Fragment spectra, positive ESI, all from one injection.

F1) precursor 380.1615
Large at m/z 70.0652 [C4H8N+]; 130.0654 [C9H8N+]; 227.1181 [C14H15N2O+]; 255.1130 [C15H15N2O2+].
Small at m/z 283.1082 [C16H15N2O3+].
ID: Ion C21H22N3O4+, likely [M+H]+ of C21H21N3O4; structure open. Confidence 0.97. Retention time: 6.5 min.

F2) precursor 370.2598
Large at m/z 96.0443 [C5H6NO+]; 126.0550 [C6H8NO2+]; 144.0657 [C6H10NO3+].
Small at m/z 69.0698 [C5H9+]; 84.0444 [C4H6NO+]; 98.0600 [C5H8NO+]; 99.0441 [C5H7O2+]; 109.0284 [C6H5O2+]; 322.2391 [C19H32NO3+].
ID: Ion formula C20H36NO5+; adduct and structure open. Confidence 1.00. Retention time: 8.2 min.

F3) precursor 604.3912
Large at m/z 87.0438 [C4H7O2+]; 89.0594 [C4H9O2+]; 103.0387 [C4H7O3+]; 133.0858.
Small at m/z 101.0595 [C5H9O2+]; 103.0750 [C5H11O2+]; 117.0544 [C5H9O3+]; 131.0701 [C6H11O3+]; 147.0650 [C6H11O4+]; 177.1122 [C8H17O4+].
ID: Ion C27H58NO13+, likely [M+NH4]+ of C27H54O13; structure open. Class: Carboxylic acids and derivatives. Confidence 0.97. Retention time: 7.3 min.
Possible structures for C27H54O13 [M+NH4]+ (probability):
  COCCOCCOCCOCCOCCOCCOCCOCCOCCOCCOCC(=O)OC(C)(C)C: 10%
  not listed: 90%

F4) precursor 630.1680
Large at m/z 87.0440 [C4H7O2+]; 89.0597 [C4H9O2+]; 133.0861; 177.1127 [C8H17O4+].
Small at m/z 80.0544; 85.0649 [C5H9O+]; 101.0597 [C5H9O2+]; 102.0676; 109.0754; 117.0912 [C6H13O2+]; 124.0808; 129.0912 [C7H13O2+]; 131.0704 [C6H11O3+]; 146.0940; 191.1283 [C9H19O4+]; 221.1394 [C10H21O5+].
ID: Ion C26H32NO17+; neutral C26H28O17, RDBE 13; structure open. Retention time: 8.4 min.

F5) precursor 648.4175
Large at m/z 87.0440 [C4H7O2+]; 89.0596 [C4H9O2+]; 103.0389 [C4H7O3+]; 133.0860.
Small at m/z 101.0596 [C5H9O2+]; 103.0753 [C5H11O2+]; 117.0546 [C5H9O3+]; 117.0911 [C6H13O2+]; 129.0911 [C7H13O2+]; 131.0703 [C6H11O3+]; 147.0654 [C6H11O4+]; 147.1017 [C7H15O3+]; 177.1125 [C8H17O4+].
ID: Ion C29H62NO14+, likely [M+NH4]+ of C29H58O14; structure open. Class: Carboxylic acids and derivatives. Confidence 0.99. Retention time: 7.3 min.
Possible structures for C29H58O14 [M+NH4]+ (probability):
  COCCOCCOCCOCCOCCOCCOCCOCCOCCOCCOCCOCC(=O)OC(C)(C)C: 18%
  COC(=O)CCOCCOCCOCCOCCOCCOCCOCCOCCOCCOCCOCCOC(C)C: 10%
  not listed: 72%

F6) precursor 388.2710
Large at m/z 96.0441 [C5H6NO+]; 126.0547 [C6H8NO2+]; 144.0653 [C6H10NO3+].
Small at m/z 84.0441 [C4H6NO+]; 98.0597 [C5H8NO+]; 99.0438 [C5H7O2+]; 109.0281 [C6H5O2+]; 304.2275 [C19H30NO2+]; 322.2381 [C19H32NO3+].
ID: Ion formula C20H38NO6+; adduct and structure open. Confidence 0.96. Retention time: 8.1 min.

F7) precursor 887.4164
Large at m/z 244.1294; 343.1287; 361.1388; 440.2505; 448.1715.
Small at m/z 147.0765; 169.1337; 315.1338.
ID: No confident match or formula. Retention time: 6.5 min.

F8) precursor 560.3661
Large at m/z 73.0283 [C3H5O2+]; 87.0440 [C4H7O2+]; 89.0596 [C4H9O2+]; 103.0389 [C4H7O3+]; 133.0860.
Small at m/z 73.0647 [C4H9O+]; 101.0596 [C5H9O2+]; 103.0752 [C5H11O2+]; 117.0546 [C5H9O3+]; 131.0704 [C6H11O3+]; 147.0655 [C6H11O4+]; 147.1015 [C7H15O3+]; 177.1125 [C8H17O4+]; 221.1392 [C10H21O5+].
ID: Ion C25H54NO12+, likely [M+NH4]+ of C25H50O12; structure open. Confidence 0.98. Retention time: 7.2 min.
Possible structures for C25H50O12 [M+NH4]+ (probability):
  COCCOCCOCCOCCOCCOCCOCCOCCOCCOCC(=O)OC(C)(C)C: 23%
  CC(C)(C)OC(=O)CCOCCOCCOCCOCCOCCOCCOCCOCCOCCO: 17%
  COC(=O)CCOCCOCCOCCOCCOCCOCCOCCOCCOCCOC(C)C: 6%
  not listed: 54%

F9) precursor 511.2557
Large at m/z 227.1181 [C14H15N2O+]; 255.1129 [C15H15N2O2+]; 283.1082 [C16H15N2O3+].
Small at m/z 70.0651 [C4H8N+]; 229.1550 [C11H21N2O3+]; 380.1611 [C21H22N3O4+].
ID: Ion C27H35N4O6+, likely [M+H]+ of C27H34N4O6; structure open. Confidence 0.95. Retention time: 6.5 min.

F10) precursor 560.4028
Large at m/z 87.0440 [C4H7O2+]; 89.0596 [C4H9O2+]; 101.0596 [C5H9O2+]; 103.0753 [C5H11O2+]; 133.0860; 147.1018 [C7H15O3+].
Small at m/z 73.0283 [C3H5O2+]; 73.0648 [C4H9O+]; 103.0390 [C4H7O3+]; 117.0547 [C5H9O3+]; 117.0910 [C6H13O2+]; 131.0705 [C6H11O3+]; 161.1175 [C8H17O3+]; 177.1124 [C8H17O4+]; 191.1283 [C9H19O4+]; 205.1441 [C10H21O4+].
ID: Ion C26H58NO11+, likely [M+NH4]+ of C26H54O11; structure open. Confidence 0.96. Retention time: 6.5 min.

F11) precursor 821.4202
Large at m/z 155.0814 [C7H11N2O2+]; 167.0815 [C8H11N2O2+]; 183.1492 [C10H19N2O+]; 185.0921 [C8H13N2O3+]; 195.0763 [C9H11N2O3+]; 213.0870 [C9H13N2O4+]; 337.2237; 365.2188; 429.2141; 457.2086; 577.2986; 793.4223 [C40H57N8O9+]; 821.4174 [C41H57N8O10+ (precursor)].
Small at m/z 116.0703 [C5H10NO2+]; 127.0862 [C6H11N2O+]; 138.1276 [C9H16N+]; 172.1120 [C12H14N+]; 211.1439 [C11H19N2O2+]; 217.1336 [C13H17N2O+]; 240.1711 [C12H22N3O2+]; 245.1298; 252.1344 [C12H18N3O3+]; 264.1356; 281.1507; 310.1404; 314.1502 [C17H20N3O3+]; 315.1346; 327.1662; 332.1603; 367.1614; 411.2033; 464.2125; 525.2707; 611.2835; 708.3346 [C35H46N7O9+]; 775.4131 [C40H55N8O8+].
ID: Ion C41H57N8O10+, likely [M+H]+ of C41H56N8O10; structure open. Confidence 0.97. Retention time: 6.7 min.

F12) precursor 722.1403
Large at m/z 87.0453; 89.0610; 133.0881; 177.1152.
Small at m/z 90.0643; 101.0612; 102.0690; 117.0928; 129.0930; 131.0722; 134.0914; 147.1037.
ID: No confident match or formula. Retention time: 8.0 min.

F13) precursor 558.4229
Large at m/z 73.0282 [C3H5O2+]; 87.0439 [C4H7O2+]; 89.0595 [C4H9O2+]; 117.0909 [C6H13O2+]; 133.0859; 175.1331 [C9H19O3+]; 177.1124 [C8H17O4+]; 233.1755 [C12H25O4+].
Small at m/z 73.0646 [C4H9O+]; 80.0542; 99.0803 [C6H11O+]; 101.0595 [C5H9O2+]; 102.0674; 103.0388 [C4H7O3+]; 115.0752 [C6H11O2+]; 124.0805; 129.0910 [C7H13O2+]; 146.0936; 172.1334 [C9H18NO2+]; 291.2185.
ID: Ion C27H60NO10+, likely [M+NH4]+ of C27H56O10; structure open. Confidence 0.96. Retention time: 8.3 min.

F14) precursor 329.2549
Large at m/z 60.0555; 70.0649 [C4H8N+]; 112.0868 [C5H10N3+]; 115.0865 [C5H11N2O+]; 116.0705 [C5H10NO2+]; 158.0925 [C6H12N3O2+ from *C(CCCN=C(N)N)C(=O)O]; 175.1191 [C6H15N4O2+ from *NC(CCCN=C(N)N)C(=O)O]; 270.2074 [C15H28NO3+ from *CCCC(NC(=O)CCCCCCCCC)C(=O)O]; 329.2557 [C16H33N4O3+ (precursor)].
Small at m/z 71.0490 [C4H7O+]; 71.0853 [C5H11+ from *CCCCC]; 72.0806 [C4H10N+]; 81.0697 [C6H9+]; 95.0853 [C7H11+]; 97.0759 [C5H9N2+]; 113.0714 [C5H9N2O+]; 114.1023 [C5H12N3+]; 130.0975 [C5H12N3O+]; 133.0971; 172.1702 [C10H22NO+ from *NC(=O)CCCCCCCCC]; 269.2236 [C15H29N2O2+]; 312.2299.
ID: Level 2: C10:0 N-Acyl Arginine | C16H32N4O3 | [M+H]+ | NC(N)=NCCCC(NC(=O)CCCCCCCCC)C(=O)O. Retention time: 6.8 min.

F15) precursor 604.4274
Large at m/z 87.0440 [C4H7O2+]; 89.0597 [C4H9O2+]; 101.0597 [C5H9O2+]; 103.0753 [C5H11O2+]; 133.0861; 147.1018 [C7H15O3+].
Small at m/z 103.0390 [C4H7O3+]; 117.0547 [C5H9O3+]; 161.1177 [C8H17O3+]; 177.1127 [C8H17O4+]; 191.1284 [C9H19O4+]; 205.1442 [C10H21O4+].
ID: Ion C28H62NO12+, likely [M+NH4]+ of C28H58O12; structure open. Confidence 0.94. Retention time: 6.6 min.

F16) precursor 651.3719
Large at m/z 147.0766 [C5H11N2O3+]; 244.1294 [C10H18N3O4+].
Small at m/z 89.0598; 130.0500 [C5H8NO3+]; 227.1030; 309.1813.
ID: Ion formula C31H51N6O9+; adduct and structure open. Confidence 0.95. Retention time: 6.9 min.

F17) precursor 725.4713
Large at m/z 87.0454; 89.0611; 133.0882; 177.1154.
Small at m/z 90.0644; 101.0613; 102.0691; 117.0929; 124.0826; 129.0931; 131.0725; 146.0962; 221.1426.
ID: Not annotated. Retention time: 8.3 min.

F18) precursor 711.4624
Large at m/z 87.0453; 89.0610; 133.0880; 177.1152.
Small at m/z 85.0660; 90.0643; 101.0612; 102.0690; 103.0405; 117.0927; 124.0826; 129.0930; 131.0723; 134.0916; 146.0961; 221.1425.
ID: Unknown. Retention time: 8.1 min.

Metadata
Organism: Escherichia coli
Mass spectrometer: Orbitrap ID-X
Study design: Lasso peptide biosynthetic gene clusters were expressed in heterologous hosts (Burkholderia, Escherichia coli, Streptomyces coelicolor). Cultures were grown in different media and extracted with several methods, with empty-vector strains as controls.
Sample: extract: XAD resin; method: Orbitrap ID-X LC-MS/MS
Dataset: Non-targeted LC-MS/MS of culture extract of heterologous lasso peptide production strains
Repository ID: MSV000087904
